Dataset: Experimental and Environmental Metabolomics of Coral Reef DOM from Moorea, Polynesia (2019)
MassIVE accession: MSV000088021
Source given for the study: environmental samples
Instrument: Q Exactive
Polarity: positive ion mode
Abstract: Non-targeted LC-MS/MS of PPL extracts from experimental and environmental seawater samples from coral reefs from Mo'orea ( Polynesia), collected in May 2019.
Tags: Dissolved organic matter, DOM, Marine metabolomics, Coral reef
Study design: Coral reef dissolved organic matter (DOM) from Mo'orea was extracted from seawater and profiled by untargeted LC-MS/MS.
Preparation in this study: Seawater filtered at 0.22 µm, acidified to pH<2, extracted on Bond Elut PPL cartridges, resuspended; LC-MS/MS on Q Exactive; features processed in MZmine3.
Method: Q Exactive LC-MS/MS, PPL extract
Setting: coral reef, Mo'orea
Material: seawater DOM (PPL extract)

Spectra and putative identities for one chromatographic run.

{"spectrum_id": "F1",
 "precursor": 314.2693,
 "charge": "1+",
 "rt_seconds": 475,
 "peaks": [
  {"MZ": 95.0856, "i": 15, "label": "C7H11+"},
  {"MZ": 97.1013, "i": 8, "label": "C7H13+"},
  {"MZ": 140.1071, "i": 36, "label": "C8H14NO+"},
  {"MZ": 158.1178, "i": 100, "label": "C8H16NO2+"}
]}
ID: Composition C18H36NO3+; not identified further.

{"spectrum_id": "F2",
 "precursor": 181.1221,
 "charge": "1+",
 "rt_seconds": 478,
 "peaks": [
  {"MZ": 81.0701, "i": 2, "label": "C6H9+"},
  {"MZ": 93.0699, "i": 5, "label": "C7H9+ loss of C4H8O2"},
  {"MZ": 95.0856, "i": 6, "label": "C7H11+ loss of C4H6O2"},
  {"MZ": 107.0856, "i": 12, "label": "C8H11+ loss of C3H6O2"},
  {"MZ": 121.0648, "i": 2, "label": "C8H9O+ loss of C3H8O"},
  {"MZ": 121.1012, "i": 8, "label": "C9H13+ loss of C2H4O2"},
  {"MZ": 123.0805, "i": 3, "label": "C8H11O+ loss of C3H6O"},
  {"MZ": 125.0598, "i": 2, "label": "C7H9O2+ loss of C4H8"},
  {"MZ": 135.1169, "i": 23, "label": "C10H15+ loss of CH2O2"},
  {"MZ": 139.0391, "i": 2},
  {"MZ": 139.0754, "i": 4, "label": "C8H11O2+ loss of C3H6"},
  {"MZ": 145.1012, "i": 6, "label": "C11H13+ loss of 2 H2O"},
  {"MZ": 163.1118, "i": 19, "label": "C11H15O+ loss of H2O"},
  {"MZ": 181.1223, "i": 100, "label": "precursor"}
]}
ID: Dihydroactinidiolide, C11H16O2, [M+H]+, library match (level 2). SMILES CC1(C)CCCC2(C)OC(=O)C=C12. Compound class: Organoheterocyclic compounds / Benzofurans.

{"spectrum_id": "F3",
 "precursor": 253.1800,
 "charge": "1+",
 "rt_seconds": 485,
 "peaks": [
  {"MZ": 85.0649, "i": 90, "label": "C5H9O+"},
  {"MZ": 107.0856, "i": 44, "label": "C8H11+"},
  {"MZ": 113.0598, "i": 34, "label": "C6H9O2+"},
  {"MZ": 119.0856, "i": 43, "label": "C9H11+"},
  {"MZ": 133.1013, "i": 38, "label": "C10H13+"},
  {"MZ": 147.1170, "i": 32, "label": "C11H15+"},
  {"MZ": 157.1014, "i": 38, "label": "C12H13+ loss of C3H12O3"},
  {"MZ": 159.1170, "i": 100, "label": "C12H15+ loss of C3H10O3"},
  {"MZ": 173.1326, "i": 78, "label": "C13H17+ loss of C2H8O3"},
  {"MZ": 199.1482, "i": 55, "label": "C15H19+ loss of 3 H2O"},
  {"MZ": 207.1381, "i": 30, "label": "C13H19O2+ loss of C2H6O"},
  {"MZ": 209.1537, "i": 29, "label": "C13H21O2+ loss of C2H4O"},
  {"MZ": 217.1589, "i": 47, "label": "C15H21O+ loss of 2 H2O"},
  {"MZ": 235.1694, "i": 35, "label": "C15H23O2+ loss of H2O"}
]}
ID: Composition C15H25O3+; not identified further.

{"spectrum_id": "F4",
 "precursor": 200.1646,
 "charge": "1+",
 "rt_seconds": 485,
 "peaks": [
  {"MZ": 91.0543, "i": 6, "label": "C7H7+"},
  {"MZ": 93.0700, "i": 100, "label": "C7H9+"},
  {"MZ": 105.0700, "i": 5, "label": "C8H9+ loss of C3H13NO2"},
  {"MZ": 125.0962, "i": 5, "label": "C8H13O+ loss of C3H9NO"},
  {"MZ": 133.1013, "i": 55, "label": "C10H13+ loss of CH9NO2"},
  {"MZ": 151.1119, "i": 18, "label": "C10H15O+ loss of CH7NO"}
]}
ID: Composition C11H22NO2+; not identified further. Class: Organooxygen compounds.

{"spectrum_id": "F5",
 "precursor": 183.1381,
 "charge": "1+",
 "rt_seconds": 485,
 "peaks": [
  {"MZ": 81.0701, "i": 5, "label": "C6H9+"},
  {"MZ": 85.0650, "i": 5, "label": "C5H9O+ loss of C6H10O"},
  {"MZ": 91.0543, "i": 5, "label": "C7H7+ loss of C4H12O2"},
  {"MZ": 93.0700, "i": 78, "label": "C7H9+ loss of C4H10O2"},
  {"MZ": 95.0856, "i": 4, "label": "C7H11+ loss of C4H8O2"},
  {"MZ": 105.0700, "i": 6, "label": "C8H9+ loss of C3H10O2"},
  {"MZ": 109.1013, "i": 5, "label": "C8H13+ loss of C3H6O2"},
  {"MZ": 123.1169, "i": 9, "label": "C9H15+ loss of C2H4O2"},
  {"MZ": 125.0962, "i": 100, "label": "C8H13O+ loss of C3H6O"},
  {"MZ": 133.1012, "i": 44, "label": "C10H13+ loss of CH6O2"},
  {"MZ": 151.1119, "i": 16, "label": "C10H15O+ loss of CH4O"}
]}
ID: Composition C11H19O2+; not identified further.

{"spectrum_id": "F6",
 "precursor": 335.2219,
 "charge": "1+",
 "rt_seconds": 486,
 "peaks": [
  {"MZ": 95.0856, "i": 30, "label": "C7H11+"},
  {"MZ": 109.1013, "i": 25, "label": "C8H13+"},
  {"MZ": 119.0857, "i": 25, "label": "C9H11+"},
  {"MZ": 133.1013, "i": 24, "label": "C10H13+"},
  {"MZ": 153.0547, "i": 26, "label": "C8H9O3+"},
  {"MZ": 173.1326, "i": 29, "label": "C13H17+"},
  {"MZ": 205.1224, "i": 26, "label": "C13H17O2+"},
  {"MZ": 219.1383, "i": 34, "label": "C14H19O2+"},
  {"MZ": 243.1383, "i": 30},
  {"MZ": 261.1487, "i": 29, "label": "C16H21O3+ loss of C4H10O"},
  {"MZ": 299.2011, "i": 47, "label": "C20H27O2+ loss of 2 H2O"},
  {"MZ": 305.2114, "i": 34, "label": "C19H29O3+ loss of CH2O"},
  {"MZ": 317.2117, "i": 100, "label": "C20H29O3+ loss of H2O"},
  {"MZ": 335.2220, "i": 50, "label": "precursor"}
]}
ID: Composition C20H31O4+; not identified further.

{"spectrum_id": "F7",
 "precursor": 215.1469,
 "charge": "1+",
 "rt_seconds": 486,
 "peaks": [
  {"MZ": 77.0058, "i": 7, "label": "C2H5OS+"},
  {"MZ": 81.0701, "i": 5, "label": "C6H9+"},
  {"MZ": 83.0857, "i": 8, "label": "C6H11+"},
  {"MZ": 91.0213, "i": 3, "label": "C3H7OS+"},
  {"MZ": 93.0700, "i": 2, "label": "C7H9+"},
  {"MZ": 95.0856, "i": 13, "label": "C7H11+"},
  {"MZ": 97.1013, "i": 4, "label": "C7H13+"},
  {"MZ": 99.0805, "i": 2, "label": "C6H11O+"},
  {"MZ": 107.0856, "i": 2, "label": "C8H11+"},
  {"MZ": 109.1013, "i": 12, "label": "C8H13+"},
  {"MZ": 123.1168, "i": 2, "label": "C9H15+ loss of C3H8OS"},
  {"MZ": 133.1012, "i": 2, "label": "C10H13+ loss of C2H10OS"},
  {"MZ": 165.1640, "i": 4, "label": "C12H21+ loss of H2OS"},
  {"MZ": 215.1466, "i": 100, "label": "precursor"}
]}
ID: C12H23OS+; most likely C12H22OS as [M+H]+. No structure assigned.

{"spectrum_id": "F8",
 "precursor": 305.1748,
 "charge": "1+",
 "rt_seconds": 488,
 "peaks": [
  {"MZ": 107.0857, "i": 21, "label": "C8H11+"},
  {"MZ": 119.0857, "i": 22, "label": "C9H11+"},
  {"MZ": 135.0807, "i": 29, "label": "C9H11O+"},
  {"MZ": 157.1014, "i": 23, "label": "C12H13+"},
  {"MZ": 159.1170, "i": 26, "label": "C12H15+"},
  {"MZ": 163.0756, "i": 50, "label": "C10H11O2+"},
  {"MZ": 185.1326, "i": 20, "label": "C14H17+"},
  {"MZ": 205.1225, "i": 49, "label": "C13H17O2+"},
  {"MZ": 221.1174, "i": 22, "label": "C13H17O3+ loss of C5H8O"},
  {"MZ": 227.1429, "i": 22, "label": "C16H19O+ loss of C2H6O3"},
  {"MZ": 245.1537, "i": 24, "label": "C16H21O2+ loss of C2H4O2"},
  {"MZ": 259.1696, "i": 30, "label": "C17H23O2+ loss of CH2O2"},
  {"MZ": 287.1646, "i": 56, "label": "C18H23O3+ loss of H2O"},
  {"MZ": 305.1751, "i": 100, "label": "precursor"}
]}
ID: Composition C18H25O4+; not identified further.

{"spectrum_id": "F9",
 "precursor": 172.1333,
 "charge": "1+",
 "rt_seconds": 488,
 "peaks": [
  {"MZ": 81.0701, "i": 5, "label": "C6H9+ loss of C3H9NO2"},
  {"MZ": 83.0857, "i": 4},
  {"MZ": 95.0856, "i": 7, "label": "C7H11+ loss of C2H7NO2"},
  {"MZ": 109.1013, "i": 100, "label": "C8H13+ loss of CH5NO2"},
  {"MZ": 111.0805, "i": 4},
  {"MZ": 119.0856, "i": 8, "label": "C9H11+ loss of 2 H2O + NH3"},
  {"MZ": 137.0961, "i": 6, "label": "C9H13O+ loss of H2O + NH3"},
  {"MZ": 155.1068, "i": 19, "label": "C9H15O2+ loss of NH3"}
]}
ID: C9H18NO2+; most likely C9H14O2 as [M+NH4]+. No structure assigned.

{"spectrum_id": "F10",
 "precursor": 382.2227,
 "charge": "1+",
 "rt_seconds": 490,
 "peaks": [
  {"MZ": 125.0598, "i": 7, "label": "C7H9O2+"},
  {"MZ": 139.0754, "i": 9, "label": "C8H11O2+"},
  {"MZ": 147.1169, "i": 11, "label": "C11H15+"},
  {"MZ": 195.1379, "i": 10, "label": "C12H19O2+"},
  {"MZ": 217.1227, "i": 8, "label": "C14H17O2+"},
  {"MZ": 255.1745, "i": 7, "label": "C18H23O+"},
  {"MZ": 273.1851, "i": 21, "label": "C18H25O2+"},
  {"MZ": 283.1697, "i": 9, "label": "C19H23O2+ loss of CH9NO4"},
  {"MZ": 291.1955, "i": 19, "label": "C18H27O3+ loss of C2H5NO3"},
  {"MZ": 301.1799, "i": 27, "label": "C19H25O3+ loss of CH7NO3"},
  {"MZ": 319.1898, "i": 18, "label": "C19H27O4+ loss of CH5NO2"},
  {"MZ": 329.1752, "i": 9, "label": "C20H25O4+ loss of 2 H2O + NH3"},
  {"MZ": 347.1857, "i": 100, "label": "C20H27O5+ loss of H2O + NH3"},
  {"MZ": 365.1964, "i": 55, "label": "C20H29O6+ loss of NH3"}
]}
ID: C20H32NO6+; most likely C20H28O6 as [M+NH4]+. No structure assigned.

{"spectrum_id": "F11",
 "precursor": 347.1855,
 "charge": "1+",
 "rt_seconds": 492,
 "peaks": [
  {"MZ": 95.0857, "i": 17, "label": "C7H11+"},
  {"MZ": 107.0857, "i": 21, "label": "C8H11+"},
  {"MZ": 119.0857, "i": 18, "label": "C9H11+"},
  {"MZ": 145.1015, "i": 17, "label": "C11H13+"},
  {"MZ": 147.1170, "i": 23, "label": "C11H15+"},
  {"MZ": 159.1171, "i": 16, "label": "C12H15+"},
  {"MZ": 193.0857, "i": 16, "label": "C11H13O3+"},
  {"MZ": 283.1693, "i": 23, "label": "C19H23O2+ loss of CH2O2 + H2O"},
  {"MZ": 291.1230, "i": 30, "label": "C16H19O5+ loss of C4H8"},
  {"MZ": 301.1797, "i": 22, "label": "C19H25O3+ loss of CH2O2"},
  {"MZ": 311.1639, "i": 17, "label": "C20H23O3+ loss of 2 H2O"},
  {"MZ": 329.1745, "i": 37, "label": "C20H25O4+ loss of H2O"},
  {"MZ": 329.2113, "i": 16},
  {"MZ": 347.1848, "i": 100, "label": "precursor"}
]}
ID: Composition C20H27O5+; not identified further.

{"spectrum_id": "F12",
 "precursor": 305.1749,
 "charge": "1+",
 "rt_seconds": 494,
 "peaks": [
  {"MZ": 81.0701, "i": 48, "label": "C6H9+"},
  {"MZ": 105.0700, "i": 64, "label": "C8H9+"},
  {"MZ": 119.0857, "i": 38, "label": "C9H11+"},
  {"MZ": 143.0858, "i": 50, "label": "C11H11+"},
  {"MZ": 145.1013, "i": 75, "label": "C11H13+"},
  {"MZ": 157.1014, "i": 78, "label": "C12H13+"},
  {"MZ": 159.1171, "i": 38, "label": "C12H15+"},
  {"MZ": 183.1169, "i": 47, "label": "C14H15+"},
  {"MZ": 185.1327, "i": 39, "label": "C14H17+"},
  {"MZ": 245.1539, "i": 38},
  {"MZ": 259.1706, "i": 42},
  {"MZ": 269.1548, "i": 38, "label": "C18H21O2+ loss of 2 H2O"},
  {"MZ": 287.1654, "i": 70, "label": "C18H23O3+ loss of H2O"},
  {"MZ": 305.1759, "i": 100, "label": "precursor"}
]}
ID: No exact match. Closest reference: Gitoxigenin, CC12CCC(O)CC1CCC1C2CCC2(C)C(C3=CC(=O)OC3)C(O)CC12O ([M+H-H2O]+ 373.2373), shifted by -68.0626 (-C5H8). That gives C18H25O4+. Treat the relationship as a lead only.

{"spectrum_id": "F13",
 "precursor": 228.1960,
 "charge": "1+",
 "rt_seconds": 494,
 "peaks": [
  {"MZ": 81.0701, "i": 41, "label": "C6H9+"},
  {"MZ": 83.0857, "i": 35, "label": "C6H11+"},
  {"MZ": 93.0700, "i": 13, "label": "C7H9+"},
  {"MZ": 95.0856, "i": 100, "label": "C7H11+"},
  {"MZ": 97.1012, "i": 26, "label": "C7H13+"},
  {"MZ": 109.1013, "i": 65, "label": "C8H13+"},
  {"MZ": 111.0805, "i": 10, "label": "C7H11O+"},
  {"MZ": 119.0856, "i": 19, "label": "C9H11+"},
  {"MZ": 133.1012, "i": 24, "label": "C10H13+ loss of C3H13NO2"},
  {"MZ": 147.1169, "i": 13, "label": "C11H15+ loss of C2H11NO2"},
  {"MZ": 151.1483, "i": 12, "label": "C11H19+ loss of C2H7NO2"},
  {"MZ": 175.1483, "i": 73, "label": "C13H19+ loss of 2 H2O + NH3"},
  {"MZ": 193.1588, "i": 30, "label": "C13H21O+ loss of H2O + NH3"},
  {"MZ": 228.1960, "i": 13, "label": "precursor"}
]}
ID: Composition C13H26NO2+; not identified further. Class: Fatty Acyls.

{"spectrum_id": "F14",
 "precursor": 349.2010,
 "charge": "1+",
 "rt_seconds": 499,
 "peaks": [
  {"MZ": 93.0699, "i": 41, "label": "C7H9+"},
  {"MZ": 95.0856, "i": 49, "label": "C7H11+"},
  {"MZ": 105.0701, "i": 39, "label": "C8H9+"},
  {"MZ": 107.0855, "i": 55, "label": "C8H11+"},
  {"MZ": 109.1012, "i": 39, "label": "C8H13+"},
  {"MZ": 119.0857, "i": 48, "label": "C9H11+"},
  {"MZ": 123.0805, "i": 38, "label": "C8H11O+"},
  {"MZ": 145.1013, "i": 39, "label": "C11H13+"},
  {"MZ": 151.0755, "i": 69, "label": "C9H11O2+"},
  {"MZ": 285.1852, "i": 76, "label": "C19H25O2+ loss of CH2O2 + H2O"},
  {"MZ": 303.1956, "i": 39, "label": "C19H27O3+ loss of CH2O2"},
  {"MZ": 313.1799, "i": 56, "label": "C20H25O3+ loss of 2 H2O"},
  {"MZ": 331.1905, "i": 89, "label": "C20H27O4+ loss of H2O"},
  {"MZ": 349.2010, "i": 100, "label": "precursor"}
]}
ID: C20H29O5+; most likely C20H28O5 as [M+H]+. No structure assigned.

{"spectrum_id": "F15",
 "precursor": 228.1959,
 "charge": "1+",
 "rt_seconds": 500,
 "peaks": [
  {"MZ": 81.0701, "i": 41, "label": "C6H9+"},
  {"MZ": 83.0857, "i": 36, "label": "C6H11+"},
  {"MZ": 93.0700, "i": 14, "label": "C7H9+"},
  {"MZ": 95.0856, "i": 100, "label": "C7H11+"},
  {"MZ": 97.1012, "i": 27, "label": "C7H13+"},
  {"MZ": 109.1013, "i": 64, "label": "C8H13+"},
  {"MZ": 111.0805, "i": 11, "label": "C7H11O+"},
  {"MZ": 119.0856, "i": 21, "label": "C9H11+"},
  {"MZ": 133.1012, "i": 24, "label": "C10H13+ loss of C3H13NO2"},
  {"MZ": 147.1169, "i": 14, "label": "C11H15+ loss of C2H11NO2"},
  {"MZ": 151.1482, "i": 12, "label": "C11H19+ loss of C2H7NO2"},
  {"MZ": 175.1482, "i": 76, "label": "C13H19+ loss of 2 H2O + NH3"},
  {"MZ": 193.1588, "i": 32, "label": "C13H21O+ loss of H2O + NH3"},
  {"MZ": 228.1963, "i": 14, "label": "precursor"}
]}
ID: Composition C13H26NO2+; not identified further. Class: Fatty Acyls.

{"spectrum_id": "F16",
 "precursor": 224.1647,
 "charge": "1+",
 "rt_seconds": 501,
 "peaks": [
  {"MZ": 138.0914, "i": 3, "label": "C8H12NO+ loss of C5H10O"},
  {"MZ": 150.0914, "i": 3},
  {"MZ": 152.1071, "i": 4, "label": "C9H14NO+ loss of C4H8O"},
  {"MZ": 163.0994, "i": 4},
  {"MZ": 164.1071, "i": 23, "label": "C10H14NO+ loss of C3H8O"},
  {"MZ": 178.1227, "i": 5, "label": "C11H16NO+ loss of C2H6O"},
  {"MZ": 206.1541, "i": 77, "label": "C13H20NO+ loss of H2O"},
  {"MZ": 224.1647, "i": 100, "label": "precursor"}
]}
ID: C13H22NO2+; most likely C13H21NO2 as [M+H]+. No structure assigned.

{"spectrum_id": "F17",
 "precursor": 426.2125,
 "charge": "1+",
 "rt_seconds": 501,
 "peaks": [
  {"MZ": 101.0598, "i": 9, "label": "C5H9O2+"},
  {"MZ": 119.0856, "i": 24, "label": "C9H11+"},
  {"MZ": 145.1012, "i": 16, "label": "C11H13+"},
  {"MZ": 149.0962, "i": 9, "label": "C10H13O+"},
  {"MZ": 169.1013, "i": 24, "label": "C13H13+"},
  {"MZ": 171.1169, "i": 43, "label": "C13H15+"},
  {"MZ": 181.1012, "i": 31, "label": "C14H13+"},
  {"MZ": 183.1171, "i": 8, "label": "C14H15+"},
  {"MZ": 185.0962, "i": 12, "label": "C13H13O+"},
  {"MZ": 199.1118, "i": 67, "label": "C14H15O+"},
  {"MZ": 217.1226, "i": 27, "label": "C14H17O2+"},
  {"MZ": 227.1069, "i": 100, "label": "C15H15O2+"},
  {"MZ": 245.1174, "i": 77, "label": "C15H17O3+"},
  {"MZ": 391.1717, "i": 11}
]}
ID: C21H32NO8+; most likely C21H28O8 as [M+NH4]+. No structure assigned. Class: Prenol lipids.

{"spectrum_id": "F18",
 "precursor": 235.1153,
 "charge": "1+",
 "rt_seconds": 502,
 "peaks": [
  {"MZ": 107.0856, "i": 4, "label": "C8H11+"},
  {"MZ": 109.0649, "i": 5, "label": "C7H9O+"},
  {"MZ": 119.0856, "i": 4, "label": "C9H11+"},
  {"MZ": 133.1012, "i": 4, "label": "C10H13+"},
  {"MZ": 159.1170, "i": 5, "label": "C12H15+ loss of C2H4OS"},
  {"MZ": 161.0421, "i": 18, "label": "C10H9S+ loss of C4H10O"},
  {"MZ": 175.0578, "i": 35, "label": "C11H11S+ loss of C3H8O"},
  {"MZ": 175.1120, "i": 4, "label": "C12H15O+ loss of C2H4S"},
  {"MZ": 189.0733, "i": 14, "label": "C12H13S+ loss of C2H6O"},
  {"MZ": 199.1482, "i": 4},
  {"MZ": 217.1046, "i": 6, "label": "C14H17S+ loss of H2O"},
  {"MZ": 217.1589, "i": 6},
  {"MZ": 218.1126, "i": 5, "label": "C14H18S+•"},
  {"MZ": 235.1151, "i": 100, "label": "precursor"}
]}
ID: Composition C14H19OS+; not identified further.

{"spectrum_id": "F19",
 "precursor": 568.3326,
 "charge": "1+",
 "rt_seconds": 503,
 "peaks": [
  {"MZ": 81.0701, "i": 6, "label": "C6H9+"},
  {"MZ": 87.0443, "i": 5, "label": "C4H7O2+"},
  {"MZ": 89.0598, "i": 26, "label": "C4H9O2+"},
  {"MZ": 99.0442, "i": 100, "label": "C5H7O2+"},
  {"MZ": 99.0805, "i": 6, "label": "C6H11O+"},
  {"MZ": 133.0860, "i": 33, "label": "C6H13O3+"},
  {"MZ": 143.0705, "i": 5, "label": "C7H11O3+"},
  {"MZ": 231.1592, "i": 4},
  {"MZ": 303.1805, "i": 13, "label": "C15H27O6+"},
  {"MZ": 401.2175, "i": 9}
]}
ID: C26H50NO12+; most likely C26H46O12 as [M+NH4]+. No structure assigned. Class: Carboxylic acids and derivatives.

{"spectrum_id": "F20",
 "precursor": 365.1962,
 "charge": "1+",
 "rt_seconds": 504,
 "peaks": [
  {"MZ": 117.0911, "i": 24, "label": "C6H13O2+"},
  {"MZ": 135.1017, "i": 16, "label": "C6H15O3+"},
  {"MZ": 141.0699, "i": 22, "label": "C11H9+"},
  {"MZ": 143.0857, "i": 100, "label": "C11H11+"},
  {"MZ": 157.1014, "i": 24, "label": "C12H13+"},
  {"MZ": 167.0854, "i": 31, "label": "C13H11+"},
  {"MZ": 183.0807, "i": 31, "label": "C13H11O+"},
  {"MZ": 185.0963, "i": 88, "label": "C13H13O+"},
  {"MZ": 203.1067, "i": 54, "label": "C13H15O2+"},
  {"MZ": 213.0912, "i": 50},
  {"MZ": 257.1176, "i": 17},
  {"MZ": 275.1281, "i": 57, "label": "C16H19O4+ loss of C4H10O2"},
  {"MZ": 329.1751, "i": 14, "label": "C20H25O4+ loss of 2 H2O"},
  {"MZ": 347.1859, "i": 21, "label": "C20H27O5+ loss of H2O"}
]}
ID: C20H29O6+; most likely C20H28O6 as [M+H]+. No structure assigned.

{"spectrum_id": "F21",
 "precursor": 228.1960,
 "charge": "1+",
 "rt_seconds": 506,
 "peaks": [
  {"MZ": 81.0701, "i": 41, "label": "C6H9+"},
  {"MZ": 83.0857, "i": 35, "label": "C6H11+"},
  {"MZ": 93.0700, "i": 13, "label": "C7H9+"},
  {"MZ": 95.0856, "i": 100, "label": "C7H11+"},
  {"MZ": 97.1013, "i": 29, "label": "C7H13+"},
  {"MZ": 109.1013, "i": 66, "label": "C8H13+"},
  {"MZ": 119.0857, "i": 20, "label": "C9H11+"},
  {"MZ": 133.1013, "i": 26, "label": "C10H13+ loss of C3H13NO2"},
  {"MZ": 147.1170, "i": 15, "label": "C11H15+ loss of C2H11NO2"},
  {"MZ": 151.1483, "i": 12, "label": "C11H19+ loss of C2H7NO2"},
  {"MZ": 175.1483, "i": 79, "label": "C13H19+ loss of 2 H2O + NH3"},
  {"MZ": 193.1589, "i": 32, "label": "C13H21O+ loss of H2O + NH3"},
  {"MZ": 211.1696, "i": 11, "label": "C13H23O2+ loss of NH3"},
  {"MZ": 228.1958, "i": 19, "label": "precursor"}
]}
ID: Composition C13H26NO2+; not identified further. Class: Fatty Acyls.

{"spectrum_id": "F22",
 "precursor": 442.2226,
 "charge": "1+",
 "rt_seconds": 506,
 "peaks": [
  {"MZ": 129.0700, "i": 5, "label": "C10H9+"},
  {"MZ": 143.0857, "i": 5, "label": "C11H11+"},
  {"MZ": 157.0650, "i": 22, "label": "C11H9O+"},
  {"MZ": 159.0806, "i": 3},
  {"MZ": 171.0806, "i": 100, "label": "C12H11O+"},
  {"MZ": 209.0965, "i": 6, "label": "C15H13O+"},
  {"MZ": 247.1123, "i": 3},
  {"MZ": 307.1484, "i": 5, "label": "C24H19+"},
  {"MZ": 317.1331, "i": 7},
  {"MZ": 325.1589, "i": 17, "label": "C24H21O+"},
  {"MZ": 335.1434, "i": 51},
  {"MZ": 353.1540, "i": 32, "label": "C25H21O2+ loss of H11NO4"},
  {"MZ": 371.1643, "i": 12, "label": "C25H23O3+ loss of H9NO3"},
  {"MZ": 389.1746, "i": 7, "label": "C25H25O4+ loss of 2 H2O + NH3"}
]}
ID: C25H32NO6+; most likely C25H28O6 as [M+NH4]+. No structure assigned.

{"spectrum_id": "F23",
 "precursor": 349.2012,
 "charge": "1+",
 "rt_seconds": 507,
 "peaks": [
  {"MZ": 95.0857, "i": 32, "label": "C7H11+"},
  {"MZ": 107.0856, "i": 42, "label": "C8H11+"},
  {"MZ": 109.0649, "i": 30, "label": "C7H9O+"},
  {"MZ": 109.1014, "i": 45, "label": "C8H13+"},
  {"MZ": 119.0857, "i": 35, "label": "C9H11+"},
  {"MZ": 121.1013, "i": 34, "label": "C9H13+"},
  {"MZ": 133.1013, "i": 38, "label": "C10H13+"},
  {"MZ": 135.0805, "i": 30, "label": "C9H11O+"},
  {"MZ": 145.1014, "i": 37, "label": "C11H13+"},
  {"MZ": 157.1013, "i": 32, "label": "C12H13+"},
  {"MZ": 285.1852, "i": 55, "label": "C19H25O2+ loss of CH2O2 + H2O"},
  {"MZ": 313.1803, "i": 47, "label": "C20H25O3+ loss of 2 H2O"},
  {"MZ": 331.1908, "i": 87, "label": "C20H27O4+ loss of H2O"},
  {"MZ": 349.2013, "i": 100, "label": "precursor"}
]}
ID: C20H29O5+; most likely C20H28O5 as [M+H]+. No structure assigned.

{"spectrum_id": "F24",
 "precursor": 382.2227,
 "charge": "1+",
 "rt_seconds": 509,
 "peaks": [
  {"MZ": 101.0598, "i": 15, "label": "C5H9O2+"},
  {"MZ": 117.0911, "i": 5, "label": "C6H13O2+"},
  {"MZ": 129.0699, "i": 100, "label": "C10H9+"},
  {"MZ": 157.1014, "i": 8, "label": "C12H13+"},
  {"MZ": 175.0755, "i": 25, "label": "C11H11O2+"},
  {"MZ": 185.0962, "i": 24, "label": "C13H13O+"},
  {"MZ": 185.1320, "i": 5, "label": "C14H17+"},
  {"MZ": 203.1067, "i": 5, "label": "C13H15O2+"},
  {"MZ": 229.1225, "i": 11},
  {"MZ": 275.1280, "i": 17},
  {"MZ": 319.1906, "i": 26, "label": "C19H27O4+ loss of CH5NO2"},
  {"MZ": 329.1747, "i": 4, "label": "C20H25O4+ loss of 2 H2O + NH3"},
  {"MZ": 347.1854, "i": 11, "label": "C20H27O5+ loss of H2O + NH3"},
  {"MZ": 365.1971, "i": 7, "label": "C20H29O6+ loss of NH3"}
]}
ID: C20H32NO6+; most likely C20H28O6 as [M+NH4]+. No structure assigned.

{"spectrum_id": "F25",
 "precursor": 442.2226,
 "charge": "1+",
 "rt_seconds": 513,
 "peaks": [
  {"MZ": 143.0857, "i": 7, "label": "C11H11+"},
  {"MZ": 157.0649, "i": 13, "label": "C11H9O+"},
  {"MZ": 171.0805, "i": 100, "label": "C12H11O+"},
  {"MZ": 183.0804, "i": 4, "label": "C13H11O+"},
  {"MZ": 195.0806, "i": 4, "label": "C14H11O+"},
  {"MZ": 209.0964, "i": 6, "label": "C15H13O+"},
  {"MZ": 211.0756, "i": 13, "label": "C14H11O2+"},
  {"MZ": 307.1480, "i": 6, "label": "C24H19+"},
  {"MZ": 317.1322, "i": 7},
  {"MZ": 325.1587, "i": 13, "label": "C24H21O+"},
  {"MZ": 335.1432, "i": 26},
  {"MZ": 353.1539, "i": 41, "label": "C25H21O2+ loss of H11NO4"},
  {"MZ": 371.1644, "i": 17, "label": "C25H23O3+ loss of H9NO3"},
  {"MZ": 389.1747, "i": 12, "label": "C25H25O4+ loss of 2 H2O + NH3"}
]}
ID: C25H32NO6+; most likely C25H28O6 as [M+NH4]+. No structure assigned.

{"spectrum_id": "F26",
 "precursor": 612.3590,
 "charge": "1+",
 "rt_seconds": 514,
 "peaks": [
  {"MZ": 81.0701, "i": 5, "label": "C6H9+"},
  {"MZ": 87.0442, "i": 5, "label": "C4H7O2+"},
  {"MZ": 89.0598, "i": 30, "label": "C4H9O2+"},
  {"MZ": 99.0441, "i": 100, "label": "C5H7O2+"},
  {"MZ": 99.0805, "i": 4, "label": "C6H11O+"},
  {"MZ": 133.0860, "i": 20, "label": "C6H13O3+"},
  {"MZ": 143.0704, "i": 3},
  {"MZ": 177.1122, "i": 4},
  {"MZ": 313.1648, "i": 7, "label": "C16H25O6+"},
  {"MZ": 357.1910, "i": 5}
]}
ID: C28H54NO13+; most likely C28H50O13 as [M+NH4]+. No structure assigned. Class: Carboxylic acids and derivatives.

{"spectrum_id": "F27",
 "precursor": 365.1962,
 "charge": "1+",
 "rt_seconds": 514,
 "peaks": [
  {"MZ": 81.0701, "i": 8, "label": "C6H9+"},
  {"MZ": 99.0441, "i": 9, "label": "C5H7O2+"},
  {"MZ": 101.0598, "i": 8, "label": "C5H9O2+"},
  {"MZ": 107.0855, "i": 11, "label": "C8H11+"},
  {"MZ": 117.0911, "i": 28, "label": "C6H13O2+"},
  {"MZ": 125.0963, "i": 9, "label": "C8H13O+"},
  {"MZ": 129.0699, "i": 100, "label": "C10H9+"},
  {"MZ": 157.1013, "i": 21, "label": "C12H13+"},
  {"MZ": 185.0963, "i": 23, "label": "C13H13O+"},
  {"MZ": 201.0915, "i": 9, "label": "C13H13O2+"},
  {"MZ": 203.1068, "i": 20, "label": "C13H15O2+"},
  {"MZ": 257.1176, "i": 17},
  {"MZ": 275.1281, "i": 12, "label": "C16H19O4+ loss of C4H10O2"},
  {"MZ": 347.1856, "i": 10, "label": "C20H27O5+ loss of H2O"}
]}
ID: C20H29O6+; most likely C20H28O6 as [M+H]+. No structure assigned.

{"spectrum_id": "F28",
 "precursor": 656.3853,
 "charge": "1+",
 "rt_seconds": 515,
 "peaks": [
  {"MZ": 81.0701, "i": 5, "label": "C6H9+"},
  {"MZ": 87.0443, "i": 5, "label": "C4H7O2+"},
  {"MZ": 89.0598, "i": 30, "label": "C4H9O2+"},
  {"MZ": 99.0441, "i": 100, "label": "C5H7O2+"},
  {"MZ": 99.0805, "i": 4, "label": "C6H11O+"},
  {"MZ": 133.0860, "i": 18, "label": "C6H13O3+"},
  {"MZ": 177.1123, "i": 5, "label": "C8H17O4+"},
  {"MZ": 357.1911, "i": 10, "label": "C18H29O7+"},
  {"MZ": 435.2593, "i": 3}
]}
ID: C30H58NO14+; most likely C30H54O14 as [M+NH4]+. No structure assigned. Class: Carboxylic acids and derivatives.

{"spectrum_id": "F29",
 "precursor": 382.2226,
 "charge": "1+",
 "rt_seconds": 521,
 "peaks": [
  {"MZ": 117.0910, "i": 21, "label": "C6H13O2+"},
  {"MZ": 129.0699, "i": 16, "label": "C10H9+"},
  {"MZ": 141.0698, "i": 10, "label": "C11H9+"},
  {"MZ": 143.0856, "i": 10, "label": "C11H11+"},
  {"MZ": 157.1013, "i": 8, "label": "C12H13+"},
  {"MZ": 167.0856, "i": 80, "label": "C13H11+"},
  {"MZ": 185.0961, "i": 100, "label": "C13H13O+"},
  {"MZ": 203.1066, "i": 11, "label": "C13H15O2+"},
  {"MZ": 213.0910, "i": 7},
  {"MZ": 229.1225, "i": 36},
  {"MZ": 257.1173, "i": 42},
  {"MZ": 275.1278, "i": 7},
  {"MZ": 319.1905, "i": 30, "label": "C19H27O4+ loss of CH5NO2"},
  {"MZ": 365.1961, "i": 7, "label": "C20H29O6+ loss of NH3"}
]}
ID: C20H32NO6+; most likely C20H28O6 as [M+NH4]+. No structure assigned.

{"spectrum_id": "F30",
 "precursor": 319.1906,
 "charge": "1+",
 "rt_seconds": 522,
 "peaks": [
  {"MZ": 93.0700, "i": 15, "label": "C7H9+"},
  {"MZ": 95.0857, "i": 17, "label": "C7H11+"},
  {"MZ": 107.0857, "i": 16, "label": "C8H11+"},
  {"MZ": 121.1013, "i": 15, "label": "C9H13+"},
  {"MZ": 129.0699, "i": 31, "label": "C10H9+"},
  {"MZ": 141.0700, "i": 24, "label": "C11H9+"},
  {"MZ": 145.1014, "i": 22, "label": "C11H13+"},
  {"MZ": 163.1120, "i": 16, "label": "C11H15O+"},
  {"MZ": 167.0857, "i": 100, "label": "C13H11+"},
  {"MZ": 185.0962, "i": 22, "label": "C13H13O+"},
  {"MZ": 283.1699, "i": 16, "label": "C19H23O2+ loss of 2 H2O"},
  {"MZ": 301.1803, "i": 39, "label": "C19H25O3+ loss of H2O"},
  {"MZ": 301.2165, "i": 15},
  {"MZ": 319.1907, "i": 50, "label": "precursor"}
]}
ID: Composition C19H27O4+; not identified further.
